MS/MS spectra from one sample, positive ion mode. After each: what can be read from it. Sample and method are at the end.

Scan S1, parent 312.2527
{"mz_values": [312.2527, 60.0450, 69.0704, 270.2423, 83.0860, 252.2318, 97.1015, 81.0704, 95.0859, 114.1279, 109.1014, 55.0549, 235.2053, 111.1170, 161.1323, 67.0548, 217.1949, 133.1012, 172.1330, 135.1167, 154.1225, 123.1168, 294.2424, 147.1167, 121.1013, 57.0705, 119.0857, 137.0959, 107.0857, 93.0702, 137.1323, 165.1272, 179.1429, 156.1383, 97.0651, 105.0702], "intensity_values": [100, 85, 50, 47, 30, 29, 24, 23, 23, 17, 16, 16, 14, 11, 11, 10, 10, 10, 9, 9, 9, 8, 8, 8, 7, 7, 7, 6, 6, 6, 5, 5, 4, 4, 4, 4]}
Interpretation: Ion formula C18H34NO3+; adduct and structure open. It comes off at 5.5 min.
Peak assignments: 55.0549 C4H7+; 57.0705 C4H9+; 60.0450 C2H6NO+; 67.0548 C5H7+; 69.0704 C5H9+; 81.0704 C6H9+; 83.0860 C6H11+; 93.0702 C7H9+; 95.0859 C7H11+; 97.0651 C6H9O+; 97.1015 C7H13+; 105.0702 C8H9+; 107.0857 C8H11+; 109.1014 C8H13+; 111.1170 C8H15+; 114.1279 C7H16N+; 119.0857 C9H11+; 121.1013 C9H13+; 123.1168 C9H15+; 133.1012 C10H13+; 135.1167 C10H15+; 137.0959 C9H13O+; 137.1323 C10H17+; 147.1167 C11H15+; 154.1225 C9H16NO+; 156.1383 C9H18NO+; 161.1323 C12H17+; 165.1272 C11H17O+; 172.1330 C9H18NO2+; 179.1429 C12H19O+; 217.1949 C16H25+; 235.2053 C16H27O+; 252.2318 C16H30NO+; 312.2527 C18H34NO3+ precursor

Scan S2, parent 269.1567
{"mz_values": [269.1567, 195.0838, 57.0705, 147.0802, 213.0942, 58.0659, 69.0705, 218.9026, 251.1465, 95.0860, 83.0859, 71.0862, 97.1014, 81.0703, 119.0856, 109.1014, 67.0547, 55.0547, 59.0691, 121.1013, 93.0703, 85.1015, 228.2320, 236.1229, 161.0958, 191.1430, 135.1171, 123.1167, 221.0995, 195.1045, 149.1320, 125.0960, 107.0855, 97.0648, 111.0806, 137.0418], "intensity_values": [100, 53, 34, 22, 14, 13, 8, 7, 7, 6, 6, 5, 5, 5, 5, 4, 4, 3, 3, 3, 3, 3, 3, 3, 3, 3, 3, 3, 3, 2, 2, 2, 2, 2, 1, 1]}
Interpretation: C15H25O2S+; most likely C15H24O2S as [M+H]+. No structure assigned. It comes off at 5.6 min.
Peak assignments: 55.0547 C4H7+; 57.0705 C4H9+; 67.0547 C5H7+; 69.0705 C5H9+; 71.0862 C5H11+; 81.0703 C6H9+; 83.0859 C6H11+; 85.1015 C6H13+; 93.0703 C7H9+; 95.0860 C7H11+; 97.1014 C7H13+; 109.1014 C8H13+; 119.0856 C9H11+; 121.1013 C9H13+; 123.1167 C9H15+; 135.1171 C10H15+; 147.0802 C10H11O+; 161.0958 C11H13O+; 191.1430 C13H19O+; 195.0838 C11H15OS+; 213.0942 C11H17O2S+; 221.0995 C13H17OS+; 251.1465 C15H23OS+; 269.1567 C15H25O2S+ precursor

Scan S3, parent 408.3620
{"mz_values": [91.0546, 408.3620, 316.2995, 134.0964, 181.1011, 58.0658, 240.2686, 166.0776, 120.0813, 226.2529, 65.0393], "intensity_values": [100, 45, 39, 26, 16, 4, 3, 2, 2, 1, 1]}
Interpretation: C29H46N+; most likely C29H46N as [M]+. No structure assigned. Class: Benzene and substituted derivatives. It comes off at 5.5 min.
Peak assignments: 91.0546 C7H7+; 134.0964 C9H12N+; 181.1011 C14H13+; 408.3620 C29H46N+ precursor
Structure candidates for C29H46N [M]+, most likely first: 0.17 CCCCCCCCCCCCCC[N+](C)(Cc1ccccc1)Cc1ccccc1 (in silico); 0.83 other

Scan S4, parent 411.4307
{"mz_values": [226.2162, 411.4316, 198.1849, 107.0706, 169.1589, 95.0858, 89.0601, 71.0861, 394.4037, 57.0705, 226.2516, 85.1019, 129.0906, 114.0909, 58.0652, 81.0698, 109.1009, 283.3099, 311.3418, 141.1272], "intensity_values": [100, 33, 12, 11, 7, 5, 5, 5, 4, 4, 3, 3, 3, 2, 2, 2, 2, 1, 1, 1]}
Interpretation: Ion formula C26H55N2O+; adduct and structure open. It comes off at 5.6 min.
Peak assignments: 57.0705 C4H9+; 71.0861 C5H11+; 95.0858 C7H11+; 169.1589 C11H21O+; 198.1849 C12H24NO+; 226.2162 C14H28NO+; 411.4316 C26H55N2O+ precursor

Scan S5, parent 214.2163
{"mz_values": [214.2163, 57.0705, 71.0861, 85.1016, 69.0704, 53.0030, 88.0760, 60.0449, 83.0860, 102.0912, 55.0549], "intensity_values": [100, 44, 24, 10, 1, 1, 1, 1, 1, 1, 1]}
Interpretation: Ion formula C13H28NO+; adduct and structure open. It comes off at 5.6 min.
Peak assignments: 57.0705 C4H9+; 71.0861 C5H11+; 85.1016 C6H13+; 214.2163 C13H28NO+ precursor

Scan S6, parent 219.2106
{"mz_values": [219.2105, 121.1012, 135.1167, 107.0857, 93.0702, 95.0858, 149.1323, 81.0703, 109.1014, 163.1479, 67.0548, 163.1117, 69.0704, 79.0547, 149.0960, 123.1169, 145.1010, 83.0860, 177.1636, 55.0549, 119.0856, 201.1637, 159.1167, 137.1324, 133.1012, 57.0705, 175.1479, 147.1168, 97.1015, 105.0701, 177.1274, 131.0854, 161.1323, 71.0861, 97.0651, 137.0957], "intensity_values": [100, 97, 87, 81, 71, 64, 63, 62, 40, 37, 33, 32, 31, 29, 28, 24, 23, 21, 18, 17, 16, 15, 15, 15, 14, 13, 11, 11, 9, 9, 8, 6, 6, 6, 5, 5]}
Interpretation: Ion formula C16H27+; adduct and structure open. It comes off at 5.4 min.
Peak assignments: 55.0549 C4H7+; 57.0705 C4H9+; 67.0548 C5H7+; 69.0704 C5H9+; 71.0861 C5H11+; 79.0547 C6H7+; 81.0703 C6H9+; 83.0860 C6H11+; 93.0702 C7H9+; 95.0858 C7H11+; 97.1015 C7H13+; 105.0701 C8H9+; 107.0857 C8H11+; 109.1014 C8H13+; 119.0856 C9H11+; 121.1012 C9H13+; 123.1169 C9H15+; 133.1012 C10H13+; 135.1167 C10H15+; 137.1324 C10H17+; 147.1168 C11H15+; 149.1323 C11H17+; 161.1323 C12H17+; 163.1479 C12H19+; 175.1479 C13H19+; 177.1636 C13H21+; 219.2105 C16H27+ precursor

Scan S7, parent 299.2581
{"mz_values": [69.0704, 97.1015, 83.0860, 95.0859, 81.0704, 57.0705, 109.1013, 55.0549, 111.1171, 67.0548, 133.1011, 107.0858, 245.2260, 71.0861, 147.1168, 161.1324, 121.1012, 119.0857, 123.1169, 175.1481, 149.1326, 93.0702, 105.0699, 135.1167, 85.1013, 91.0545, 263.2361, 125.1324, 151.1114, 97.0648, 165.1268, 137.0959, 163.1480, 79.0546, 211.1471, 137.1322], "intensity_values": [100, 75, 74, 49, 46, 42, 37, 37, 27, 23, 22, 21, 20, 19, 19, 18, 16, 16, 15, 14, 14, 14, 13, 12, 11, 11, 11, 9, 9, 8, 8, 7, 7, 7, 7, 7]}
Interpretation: Ion formula C18H35O3+; adduct and structure open. It comes off at 5.6 min.
Peak assignments: 55.0549 C4H7+; 57.0705 C4H9+; 67.0548 C5H7+; 69.0704 C5H9+; 71.0861 C5H11+; 79.0546 C6H7+; 81.0704 C6H9+; 83.0860 C6H11+; 85.1013 C6H13+; 91.0545 C7H7+; 93.0702 C7H9+; 95.0859 C7H11+; 97.0648 C6H9O+; 97.1015 C7H13+; 105.0699 C8H9+; 107.0858 C8H11+; 109.1013 C8H13+; 111.1171 C8H15+; 119.0857 C9H11+; 121.1012 C9H13+; 123.1169 C9H15+; 125.1324 C9H17+; 133.1011 C10H13+; 135.1167 C10H15+; 137.0959 C9H13O+; 137.1322 C10H17+; 147.1168 C11H15+; 149.1326 C11H17+; 151.1114 C10H15O+; 161.1324 C12H17+; 163.1480 C12H19+; 245.2260 C18H29+

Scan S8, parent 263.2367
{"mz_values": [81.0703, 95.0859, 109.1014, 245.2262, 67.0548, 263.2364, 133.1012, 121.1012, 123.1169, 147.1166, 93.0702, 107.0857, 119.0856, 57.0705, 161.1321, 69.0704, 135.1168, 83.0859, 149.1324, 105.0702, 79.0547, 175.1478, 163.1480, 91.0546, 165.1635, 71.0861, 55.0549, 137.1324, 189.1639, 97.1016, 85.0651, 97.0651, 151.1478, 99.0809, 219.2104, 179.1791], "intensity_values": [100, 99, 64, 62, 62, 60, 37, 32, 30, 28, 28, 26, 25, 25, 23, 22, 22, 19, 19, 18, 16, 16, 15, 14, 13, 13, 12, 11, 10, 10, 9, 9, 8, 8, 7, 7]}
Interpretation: Ion formula C18H31O+; adduct and structure open. Class: Fatty Acyls. It comes off at 5.5 min.
Peak assignments: 55.0549 C4H7+; 57.0705 C4H9+; 67.0548 C5H7+; 69.0704 C5H9+; 71.0861 C5H11+; 79.0547 C6H7+; 81.0703 C6H9+; 83.0859 C6H11+; 85.0651 C5H9O+; 91.0546 C7H7+; 93.0702 C7H9+; 95.0859 C7H11+; 97.0651 C6H9O+; 97.1016 C7H13+; 99.0809 C6H11O+; 105.0702 C8H9+; 107.0857 C8H11+; 109.1014 C8H13+; 119.0856 C9H11+; 121.1012 C9H13+; 123.1169 C9H15+; 133.1012 C10H13+; 135.1168 C10H15+; 137.1324 C10H17+; 147.1166 C11H15+; 149.1324 C11H17+; 151.1478 C11H19+; 161.1321 C12H17+; 163.1480 C12H19+; 165.1635 C12H21+; 175.1478 C13H19+; 179.1791 C13H23+; 189.1639 C14H21+; 219.2104 C16H27+; 245.2262 C18H29+; 263.2364 C18H31O+ precursor

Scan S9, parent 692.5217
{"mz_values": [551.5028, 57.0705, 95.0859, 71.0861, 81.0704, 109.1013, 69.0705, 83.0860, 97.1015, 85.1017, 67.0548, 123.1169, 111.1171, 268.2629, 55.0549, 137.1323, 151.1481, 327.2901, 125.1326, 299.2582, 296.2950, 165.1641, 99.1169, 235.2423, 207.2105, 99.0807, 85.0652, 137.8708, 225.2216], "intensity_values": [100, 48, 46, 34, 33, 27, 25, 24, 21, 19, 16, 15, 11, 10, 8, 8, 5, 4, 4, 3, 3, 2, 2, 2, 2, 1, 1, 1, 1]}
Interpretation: Fragments are those of a phosphatidylethanolamine. Mass fits PE 32:0, C37H74NO8P, as [M+H]+. It comes off at 5.6 min.
Peak assignments: 55.0549 C4H7+; 57.0705 C4H9+; 67.0548 C5H7+; 69.0705 C5H9+; 71.0861 C5H11+; 81.0704 C6H9+; 83.0860 C6H11+; 85.1017 C6H13+; 95.0859 C7H11+; 97.1015 C7H13+; 109.1013 C8H13+; 111.1171 C8H15+; 123.1169 C9H15+; 137.1323 C10H17+; 151.1481 C11H19+

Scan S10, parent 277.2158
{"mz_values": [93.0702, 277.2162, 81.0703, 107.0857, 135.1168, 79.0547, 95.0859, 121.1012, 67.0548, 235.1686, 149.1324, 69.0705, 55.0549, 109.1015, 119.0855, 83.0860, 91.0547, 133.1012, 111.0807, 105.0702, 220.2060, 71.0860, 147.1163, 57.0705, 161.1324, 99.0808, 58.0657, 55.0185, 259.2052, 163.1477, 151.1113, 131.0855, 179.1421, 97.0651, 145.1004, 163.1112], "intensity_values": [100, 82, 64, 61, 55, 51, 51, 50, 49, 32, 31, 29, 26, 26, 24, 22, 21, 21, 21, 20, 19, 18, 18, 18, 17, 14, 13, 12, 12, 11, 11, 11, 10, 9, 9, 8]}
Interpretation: Ion formula C18H29O2+; adduct and structure open. It comes off at 5.5 min.
Peak assignments: 55.0185 C3H3O+; 55.0549 C4H7+; 57.0705 C4H9+; 67.0548 C5H7+; 69.0705 C5H9+; 71.0860 C5H11+; 79.0547 C6H7+; 81.0703 C6H9+; 83.0860 C6H11+; 91.0547 C7H7+; 93.0702 C7H9+; 95.0859 C7H11+; 97.0651 C6H9O+; 99.0808 C6H11O+; 105.0702 C8H9+; 107.0857 C8H11+; 109.1015 C8H13+; 111.0807 C7H11O+; 119.0855 C9H11+; 121.1012 C9H13+; 131.0855 C10H11+; 133.1012 C10H13+; 135.1168 C10H15+; 147.1163 C11H15+; 149.1324 C11H17+; 151.1113 C10H15O+; 161.1324 C12H17+; 163.1112 C11H15O+; 163.1477 C12H19+; 259.2052 C18H27O+; 277.2162 C18H29O2+ precursor

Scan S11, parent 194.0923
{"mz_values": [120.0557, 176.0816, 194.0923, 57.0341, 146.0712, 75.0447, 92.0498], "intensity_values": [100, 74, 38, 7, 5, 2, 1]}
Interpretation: C9H12N3O2+; most likely C9H11N3O2 as [M+H]+. No structure assigned. Class: Benzotriazoles. It comes off at 5.6 min.
Peak assignments: 57.0341 C3H5O+; 120.0557 C6H6N3+; 146.0712 C8H8N3+; 176.0816 C9H10N3O+; 194.0923 C9H12N3O2+ precursor
Structure candidates for C9H11N3O2 [M+H]+, most likely first: 0.41 3-(benzotriazol-2-yl)propane-1,2-diol, OCC(O)Cn1nc2ccccc2n1; 0.03 OCC(CO)n1nc2ccccc2n1 (in silico); 0.56 other

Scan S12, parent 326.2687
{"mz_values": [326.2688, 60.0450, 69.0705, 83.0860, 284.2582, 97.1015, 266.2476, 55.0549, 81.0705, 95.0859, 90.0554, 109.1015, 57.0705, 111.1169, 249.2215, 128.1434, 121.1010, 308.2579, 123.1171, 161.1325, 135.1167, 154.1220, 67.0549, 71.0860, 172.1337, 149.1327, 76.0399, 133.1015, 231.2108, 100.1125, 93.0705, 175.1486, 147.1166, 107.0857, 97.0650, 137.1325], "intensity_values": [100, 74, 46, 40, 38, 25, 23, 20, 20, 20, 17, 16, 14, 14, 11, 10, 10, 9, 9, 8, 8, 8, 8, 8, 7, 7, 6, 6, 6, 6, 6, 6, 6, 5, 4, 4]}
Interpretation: Ion formula C19H36NO3+; adduct and structure open. It comes off at 5.6 min.
Peak assignments: 55.0549 C4H7+; 57.0705 C4H9+; 60.0450 C2H6NO+; 67.0549 C5H7+; 69.0705 C5H9+; 71.0860 C5H11+; 76.0399 C2H6NO2+; 81.0705 C6H9+; 83.0860 C6H11+; 90.0554 C3H8NO2+; 93.0705 C7H9+; 95.0859 C7H11+; 97.0650 C6H9O+; 97.1015 C7H13+; 100.1125 C6H14N+; 107.0857 C8H11+; 109.1015 C8H13+; 111.1169 C8H15+; 121.1010 C9H13+; 123.1171 C9H15+; 128.1434 C8H18N+; 133.1015 C10H13+; 135.1167 C10H15+; 137.1325 C10H17+; 147.1166 C11H15+; 149.1327 C11H17+; 161.1325 C12H17+; 172.1337 C9H18NO2+; 175.1486 C13H19+; 231.2108 C17H27+; 249.2215 C17H29O+; 266.2476 C17H32NO+; 284.2582 C17H34NO2+; 326.2688 C19H36NO3+ precursor

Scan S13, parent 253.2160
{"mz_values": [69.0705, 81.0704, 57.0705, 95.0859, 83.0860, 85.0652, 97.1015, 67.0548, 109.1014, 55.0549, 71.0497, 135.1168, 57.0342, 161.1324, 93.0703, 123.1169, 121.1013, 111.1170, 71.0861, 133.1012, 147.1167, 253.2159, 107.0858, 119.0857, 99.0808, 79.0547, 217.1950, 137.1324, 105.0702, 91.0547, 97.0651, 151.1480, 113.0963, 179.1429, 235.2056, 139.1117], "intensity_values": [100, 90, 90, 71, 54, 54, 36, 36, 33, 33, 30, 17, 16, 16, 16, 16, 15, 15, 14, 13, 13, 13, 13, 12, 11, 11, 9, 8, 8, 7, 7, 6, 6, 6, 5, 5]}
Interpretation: Ion formula C16H29O2+; adduct and structure open. Class: Fatty Acyls. It comes off at 5.5 min.
Peak assignments: 55.0549 C4H7+; 57.0342 C3H5O+; 57.0705 C4H9+; 67.0548 C5H7+; 69.0705 C5H9+; 71.0497 C4H7O+; 71.0861 C5H11+; 79.0547 C6H7+; 81.0704 C6H9+; 83.0860 C6H11+; 85.0652 C5H9O+; 91.0547 C7H7+; 93.0703 C7H9+; 95.0859 C7H11+; 97.0651 C6H9O+; 97.1015 C7H13+; 99.0808 C6H11O+; 105.0702 C8H9+; 107.0858 C8H11+; 109.1014 C8H13+; 111.1170 C8H15+; 113.0963 C7H13O+; 119.0857 C9H11+; 121.1013 C9H13+; 123.1169 C9H15+; 133.1012 C10H13+; 135.1168 C10H15+; 137.1324 C10H17+; 139.1117 C9H15O+; 151.1480 C11H19+; 179.1429 C12H19O+; 217.1950 C16H25+; 235.2056 C16H27O+; 253.2159 C16H29O2+ precursor

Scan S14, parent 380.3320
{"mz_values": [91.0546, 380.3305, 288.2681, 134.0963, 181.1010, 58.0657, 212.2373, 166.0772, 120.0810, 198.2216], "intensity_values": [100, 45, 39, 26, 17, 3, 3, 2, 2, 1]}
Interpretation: C27H42N+; most likely C27H42N as [M]+. No structure assigned. Class: Benzene and substituted derivatives. It comes off at 5.4 min.
Peak assignments: 91.0546 C7H7+; 134.0963 C9H12N+; 181.1010 C14H13+; 380.3305 C27H42N+ precursor
Structure candidates for C27H42N [M]+, most likely first: 0.48 dibenzyl-dodecyl-methylazanium, CCCCCCCCCCCC[N+](C)(Cc1ccccc1)Cc1ccccc1; 0.52 other

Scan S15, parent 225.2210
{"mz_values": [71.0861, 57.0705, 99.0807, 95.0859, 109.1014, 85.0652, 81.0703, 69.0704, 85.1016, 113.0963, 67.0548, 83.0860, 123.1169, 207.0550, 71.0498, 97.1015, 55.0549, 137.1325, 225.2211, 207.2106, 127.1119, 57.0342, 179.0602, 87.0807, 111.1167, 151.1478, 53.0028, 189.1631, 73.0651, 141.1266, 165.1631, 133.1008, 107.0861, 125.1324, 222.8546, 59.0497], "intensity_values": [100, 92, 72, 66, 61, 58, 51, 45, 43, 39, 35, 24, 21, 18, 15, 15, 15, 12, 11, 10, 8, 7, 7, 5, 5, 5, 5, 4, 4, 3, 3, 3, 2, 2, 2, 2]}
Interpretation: Ion formula C15H29O+; adduct and structure open. It comes off at 5.5 min.
Peak assignments: 55.0549 C4H7+; 57.0342 C3H5O+; 57.0705 C4H9+; 67.0548 C5H7+; 69.0704 C5H9+; 71.0498 C4H7O+; 71.0861 C5H11+; 81.0703 C6H9+; 83.0860 C6H11+; 85.0652 C5H9O+; 85.1016 C6H13+; 87.0807 C5H11O+; 95.0859 C7H11+; 97.1015 C7H13+; 99.0807 C6H11O+; 109.1014 C8H13+; 111.1167 C8H15+; 113.0963 C7H13O+; 123.1169 C9H15+; 127.1119 C8H15O+; 137.1325 C10H17+; 151.1478 C11H19+; 207.2106 C15H27+; 225.2211 C15H29O+ precursor

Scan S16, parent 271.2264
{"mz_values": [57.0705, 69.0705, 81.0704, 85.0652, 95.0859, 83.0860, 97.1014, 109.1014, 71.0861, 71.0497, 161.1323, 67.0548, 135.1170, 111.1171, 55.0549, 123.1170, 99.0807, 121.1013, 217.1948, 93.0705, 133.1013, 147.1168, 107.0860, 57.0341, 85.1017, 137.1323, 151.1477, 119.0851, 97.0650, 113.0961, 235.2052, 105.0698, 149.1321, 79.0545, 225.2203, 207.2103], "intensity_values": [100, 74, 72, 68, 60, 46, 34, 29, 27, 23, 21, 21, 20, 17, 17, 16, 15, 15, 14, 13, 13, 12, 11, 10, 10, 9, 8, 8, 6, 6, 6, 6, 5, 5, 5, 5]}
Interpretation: Ion formula C16H31O3+; adduct and structure open. Class: Fatty Acyls. It comes off at 5.5 min.
Peak assignments: 55.0549 C4H7+; 57.0341 C3H5O+; 57.0705 C4H9+; 67.0548 C5H7+; 69.0705 C5H9+; 71.0497 C4H7O+; 71.0861 C5H11+; 79.0545 C6H7+; 81.0704 C6H9+; 83.0860 C6H11+; 85.0652 C5H9O+; 85.1017 C6H13+; 93.0705 C7H9+; 95.0859 C7H11+; 97.0650 C6H9O+; 97.1014 C7H13+; 99.0807 C6H11O+; 105.0698 C8H9+; 107.0860 C8H11+; 109.1014 C8H13+; 111.1171 C8H15+; 113.0961 C7H13O+; 119.0851 C9H11+; 121.1013 C9H13+; 123.1170 C9H15+; 133.1013 C10H13+; 135.1170 C10H15+; 137.1323 C10H17+; 147.1168 C11H15+; 149.1321 C11H17+; 151.1477 C11H19+; 207.2103 C15H27+; 217.1948 C16H25+; 235.2052 C16H27O+

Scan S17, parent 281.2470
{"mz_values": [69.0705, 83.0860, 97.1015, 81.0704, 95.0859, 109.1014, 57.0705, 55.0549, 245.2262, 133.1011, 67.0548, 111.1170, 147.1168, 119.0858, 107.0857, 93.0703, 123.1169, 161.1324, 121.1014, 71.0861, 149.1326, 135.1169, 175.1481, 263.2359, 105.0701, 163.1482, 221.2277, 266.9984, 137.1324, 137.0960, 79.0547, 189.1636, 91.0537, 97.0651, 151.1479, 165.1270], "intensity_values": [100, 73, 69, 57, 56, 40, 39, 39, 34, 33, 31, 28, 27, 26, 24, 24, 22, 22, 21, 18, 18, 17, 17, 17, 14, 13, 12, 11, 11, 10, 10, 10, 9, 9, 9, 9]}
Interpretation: Ion formula C18H33O2+; adduct and structure open. Class: Fatty Acyls. It comes off at 5.5 min.
Peak assignments: 55.0549 C4H7+; 57.0705 C4H9+; 67.0548 C5H7+; 69.0705 C5H9+; 71.0861 C5H11+; 79.0547 C6H7+; 81.0704 C6H9+; 83.0860 C6H11+; 91.0537 C7H7+; 93.0703 C7H9+; 95.0859 C7H11+; 97.0651 C6H9O+; 97.1015 C7H13+; 105.0701 C8H9+; 107.0857 C8H11+; 109.1014 C8H13+; 111.1170 C8H15+; 119.0858 C9H11+; 121.1014 C9H13+; 123.1169 C9H15+; 133.1011 C10H13+; 135.1169 C10H15+; 137.0960 C9H13O+; 137.1324 C10H17+; 147.1168 C11H15+; 149.1326 C11H17+; 151.1479 C11H19+; 163.1482 C12H19+; 165.1270 C11H17O+; 221.2277 C16H29+; 245.2262 C18H29+

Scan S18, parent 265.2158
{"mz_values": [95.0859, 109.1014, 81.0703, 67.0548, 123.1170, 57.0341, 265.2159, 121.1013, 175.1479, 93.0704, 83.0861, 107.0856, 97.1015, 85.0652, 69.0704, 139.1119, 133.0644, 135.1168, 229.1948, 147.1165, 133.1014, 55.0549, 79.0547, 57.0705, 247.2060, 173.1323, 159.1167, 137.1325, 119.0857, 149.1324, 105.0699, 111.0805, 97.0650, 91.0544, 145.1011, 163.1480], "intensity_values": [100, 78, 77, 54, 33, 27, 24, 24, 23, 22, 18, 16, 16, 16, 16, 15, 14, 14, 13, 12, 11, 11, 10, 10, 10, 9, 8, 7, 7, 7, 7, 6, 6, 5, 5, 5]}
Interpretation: Ion formula C17H29O2+; adduct and structure open. Class: Fatty Acyls. It comes off at 5.4 min.
Peak assignments: 55.0549 C4H7+; 57.0341 C3H5O+; 57.0705 C4H9+; 67.0548 C5H7+; 69.0704 C5H9+; 79.0547 C6H7+; 81.0703 C6H9+; 83.0861 C6H11+; 85.0652 C5H9O+; 91.0544 C7H7+; 93.0704 C7H9+; 95.0859 C7H11+; 97.0650 C6H9O+; 97.1015 C7H13+; 105.0699 C8H9+; 107.0856 C8H11+; 109.1014 C8H13+; 111.0805 C7H11O+; 119.0857 C9H11+; 121.1013 C9H13+; 123.1170 C9H15+; 133.0644 C9H9O+; 133.1014 C10H13+; 135.1168 C10H15+; 137.1325 C10H17+; 139.1119 C9H15O+; 145.1011 C11H13+; 147.1165 C11H15+; 149.1324 C11H17+; 163.1480 C12H19+; 175.1479 C13H19+; 229.1948 C17H25+; 247.2060 C17H27O+; 265.2159 C17H29O2+ precursor

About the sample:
Organism or sample type: Streptomyces sp.
Acquired on: Q Exactive HF
Study: Tuebingen Natural Product discover Class
